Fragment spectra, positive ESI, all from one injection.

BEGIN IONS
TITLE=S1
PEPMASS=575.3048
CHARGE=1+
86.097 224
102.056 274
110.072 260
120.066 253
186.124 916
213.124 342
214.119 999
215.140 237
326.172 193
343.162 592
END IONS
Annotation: Peaks explained: 214.119 C9H16N3O3+, 213.124 C10H17N2O3+, 186.124 C8H16N3O2+. C24H43N6O10+; most likely C24H42N6O10 as [M+H]+. No structure assigned. Likely class: Carboxylic acids and derivatives. Retention 521 s.

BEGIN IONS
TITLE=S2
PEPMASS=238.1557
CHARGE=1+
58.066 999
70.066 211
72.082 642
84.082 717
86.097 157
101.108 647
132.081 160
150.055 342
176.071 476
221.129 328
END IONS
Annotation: Main product ions: 84.082 C5H10N+, 58.066 C3H8N+. Ion formula C12H20N3O2+; adduct and structure open. Retention 526 s.

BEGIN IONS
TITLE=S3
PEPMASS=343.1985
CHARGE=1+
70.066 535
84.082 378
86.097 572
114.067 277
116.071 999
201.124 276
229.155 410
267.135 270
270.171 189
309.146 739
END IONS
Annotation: Assigned ions: 116.071 C5H10NO2+, 86.097 C5H12N+. C15H27N4O5+; most likely C15H26N4O5 as [M+H]+. No structure assigned. Retention 532 s.

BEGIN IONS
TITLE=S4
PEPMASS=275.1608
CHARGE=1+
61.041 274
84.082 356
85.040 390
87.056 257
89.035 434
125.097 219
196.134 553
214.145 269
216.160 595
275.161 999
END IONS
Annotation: Fragments: 216.160 C11H22NO3+, 196.134 C11H18NO2+, 89.035 C2H5N2O2+, 85.040 C3H5N2O+. Ion formula probably C12H23N2O5+. Retention 533 s.

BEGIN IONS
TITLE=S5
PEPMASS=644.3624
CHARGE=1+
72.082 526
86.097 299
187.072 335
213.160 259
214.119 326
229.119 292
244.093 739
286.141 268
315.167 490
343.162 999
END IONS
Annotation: Fragments: 244.093 C9H14N3O5+, 187.072 C7H11N2O4+, 72.082 C4H10N+. C28H50N7O10+; most likely C28H49N7O10 as [M+H]+. No structure assigned. Likely class: Carboxylic acids and derivatives. Retention 537 s.

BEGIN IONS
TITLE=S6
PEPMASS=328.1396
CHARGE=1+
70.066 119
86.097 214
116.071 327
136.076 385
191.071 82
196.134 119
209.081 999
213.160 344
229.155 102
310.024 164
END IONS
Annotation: Fragment formulas: 209.081 C11H13O4+, 136.076 C8H10NO+, 116.071 C5H10NO2+. Ion formula C15H22NO7+; adduct and structure open. Retention 537 s.

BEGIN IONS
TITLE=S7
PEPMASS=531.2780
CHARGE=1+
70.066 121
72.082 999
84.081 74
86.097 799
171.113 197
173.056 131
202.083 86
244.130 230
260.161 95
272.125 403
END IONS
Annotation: Peaks explained: 272.125 C11H18N3O5+, 244.130 C10H18N3O4+, 86.097 C5H12N+, 72.082 C4H10N+. C22H39N6O9+; most likely C22H38N6O9 as [M+H]+. No structure assigned. Retention 538 s.

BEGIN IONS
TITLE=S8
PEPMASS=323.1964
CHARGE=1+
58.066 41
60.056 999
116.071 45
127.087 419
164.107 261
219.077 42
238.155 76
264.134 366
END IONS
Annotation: Assigned ions: 164.107 C10H14NO+, 127.087 C6H11N2O+. Ion formula C17H27N2O4+; adduct and structure open. Retention 540 s.

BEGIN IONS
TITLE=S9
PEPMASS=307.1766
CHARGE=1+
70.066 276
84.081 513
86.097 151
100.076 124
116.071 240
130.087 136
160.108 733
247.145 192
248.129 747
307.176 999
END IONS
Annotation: Main product ions: 248.129 C14H18NO3+, 160.108 C6H14N3O2+. Level 3: C15H22N4O3 | [M+H]+ | FA 9:4 amide of arginine or isomer. Double-bond position and branching are not determined. Retention 540 s.

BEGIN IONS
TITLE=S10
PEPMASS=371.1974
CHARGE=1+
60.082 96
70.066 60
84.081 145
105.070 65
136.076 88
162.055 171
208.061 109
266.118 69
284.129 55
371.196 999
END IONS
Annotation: C21H27N2O4+; most likely C21H27N2O4 as [M]+. No structure assigned. Retention 540 s.
Ranked candidates for C21H27N2O4 [M]+: C[N+](C)(C)C(Cc1ccccc1)C(=O)NC(Cc1ccc(O)cc1)C(=O)O (in silico) (0.21) | something else (0.79)

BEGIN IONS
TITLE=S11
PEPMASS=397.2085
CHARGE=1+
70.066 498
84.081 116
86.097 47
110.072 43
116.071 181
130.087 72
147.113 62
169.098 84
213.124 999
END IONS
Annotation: Main product ions: 213.124 C10H17N2O3+, 116.071 C5H10NO2+, 70.066 C4H8N+. C18H29N4O6+; most likely C18H28N4O6 as [M+H]+. No structure assigned. Likely class: Polypeptides. Retention 542 s.
Ranked candidates for C18H28N4O6 [M+H]+: CC(=O)NC(C)C(=O)NC(C)C(=O)N1CCCC1C(=O)N1CCCC1C(=O)O (in silico) (0.13) | something else (0.87)

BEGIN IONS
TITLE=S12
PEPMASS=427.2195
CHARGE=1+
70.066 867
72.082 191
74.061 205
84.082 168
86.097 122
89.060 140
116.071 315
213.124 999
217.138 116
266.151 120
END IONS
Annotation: Fragment formulas: 213.124 C10H17N2O3+, 116.071 C5H10NO2+, 74.061 C3H8NO+, 70.066 C4H8N+. C19H31N4O7+; most likely C19H30N4O7 as [M+H]+. No structure assigned. Likely class: Polypeptides. Retention 544 s.
Ranked candidates for C19H30N4O7 [M+H]+: CC(=O)NC(C)C(=O)NC(C(=O)N1CCCC1C(=O)N1CCCC1C(=O)O)C(C)O (in silico) (0.20) | something else (0.80)

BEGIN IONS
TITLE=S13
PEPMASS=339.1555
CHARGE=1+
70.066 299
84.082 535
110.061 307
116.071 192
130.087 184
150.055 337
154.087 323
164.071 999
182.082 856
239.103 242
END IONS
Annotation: Assigned ions: 182.082 C9H12NO3+, 164.071 C9H10NO2+, 154.087 C8H12NO2+, 150.055 C8H8NO2+, 110.061 C6H8NO+, 84.082 C5H10N+. Ion formula C16H23N2O6+; adduct and structure open. Retention 544 s.

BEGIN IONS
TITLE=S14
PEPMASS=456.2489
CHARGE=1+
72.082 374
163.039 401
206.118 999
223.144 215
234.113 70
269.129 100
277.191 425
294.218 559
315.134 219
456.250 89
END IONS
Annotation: Peaks explained: 294.218 C16H28N3O2+, 277.191 C16H25N2O2+, 206.118 C12H16NO2+. Ion formula C25H34N3O5+; adduct and structure open. Retention 544 s.

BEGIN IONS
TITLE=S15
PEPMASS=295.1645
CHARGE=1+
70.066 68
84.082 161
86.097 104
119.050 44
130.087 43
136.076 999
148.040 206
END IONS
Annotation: Fragments: 148.040 C8H6NO2+, 136.076 C8H10NO+, 86.097 C5H12N+, 84.082 C5H10N+. [M+H]+ of C15H22N2O4: H-Tyr-Ile-OH, CCC(C)C(NC(=O)C(N)Cc1ccc(O)cc1)C(=O)O, or an isomer much like it. Retention 545 s.
Ranked candidates for C15H22N2O4 [M+H]+: H-Tyr-Ile-OH, CCC(C)C(NC(=O)C(N)Cc1ccc(O)cc1)C(=O)O (0.08) | H-Tyr-Leu-OH, CC(C)CC(NC(=O)C(N)Cc1ccc(O)cc1)C(=O)O (0.08) | something else (0.84)

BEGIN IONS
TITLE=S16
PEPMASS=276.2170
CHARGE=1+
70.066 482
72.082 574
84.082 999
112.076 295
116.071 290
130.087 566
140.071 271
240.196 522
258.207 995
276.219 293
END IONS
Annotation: Fragments: 258.207 C14H28NO3+, 240.196 C14H26NO2+, 130.087 C6H12NO2+, 84.082 C5H10N+, 72.082 C4H10N+, 70.066 C4H8N+. C14H30NO4+; most likely C14H29NO4 as [M+H]+. No structure assigned. Retention 548 s.

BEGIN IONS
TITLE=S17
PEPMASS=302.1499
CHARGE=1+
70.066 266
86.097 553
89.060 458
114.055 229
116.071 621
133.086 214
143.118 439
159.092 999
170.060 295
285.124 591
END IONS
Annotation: Fragment formulas: 285.124 C16H17N2O3+, 159.092 C10H11N2+, 116.071 C5H10NO2+. [M+H]+ of C16H19N3O3: trp-pro, NC(Cc1c[nH]c2ccccc12)C(=O)N1CCCC1C(=O)O, or an isomer much like it. Likely class: Carboxylic acids and derivatives. Retention 548 s.
Ranked candidates for C16H19N3O3 [M+H]+: trp-pro, NC(Cc1c[nH]c2ccccc12)C(=O)N1CCCC1C(=O)O (0.97) | something else (0.03)

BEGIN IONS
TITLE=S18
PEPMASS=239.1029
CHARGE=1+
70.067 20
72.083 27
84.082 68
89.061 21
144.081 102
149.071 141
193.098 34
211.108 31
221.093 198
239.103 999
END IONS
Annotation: Assigned ions: 221.093 C11H13N2O3+, 211.108 C10H15N2O3+, 193.098 C10H13N2O2+, 149.071 C8H9N2O+, 144.081 C10H10N+, 89.061 C4H9O2+. Ion formula C11H15N2O4+; adduct and structure open. Retention 549 s.

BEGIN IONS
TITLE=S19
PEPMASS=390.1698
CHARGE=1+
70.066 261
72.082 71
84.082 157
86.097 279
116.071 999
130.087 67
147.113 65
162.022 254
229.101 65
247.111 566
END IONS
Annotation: Fragment formulas: 247.111 C10H19N2O3S+, 162.022 C5H8NO3S+, 116.071 C5H10NO2+, 86.097 C5H12N+, 84.082 C5H10N+, 70.066 C4H8N+. C16H28N3O6S+; most likely C16H27N3O6S as [M+H]+. No structure assigned. Likely class: Carboxylic acids and derivatives. Retention 552 s.

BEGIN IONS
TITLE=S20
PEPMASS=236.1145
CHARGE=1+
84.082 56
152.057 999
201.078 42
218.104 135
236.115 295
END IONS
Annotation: Main product ions: 218.104 C10H12N5O+, 201.078 C10H9N4O+, 152.057 C5H6N5O+, 84.082 C5H10N+. C10H14N5O2+; most likely C10H13N5O2 as [M+H]+. No structure assigned. Likely class: Imidazopyrimidines. Retention 553 s.

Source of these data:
Species: Mus musculus
Mass spectrometer: Q-Exactive
Study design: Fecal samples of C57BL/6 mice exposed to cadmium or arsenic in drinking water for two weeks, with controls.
Material: feces
Time: 2 weeks exposure
Medium: drinking water
Strain: C57BL/6
Method: nanoLC Q-Exactive positive DDA
Data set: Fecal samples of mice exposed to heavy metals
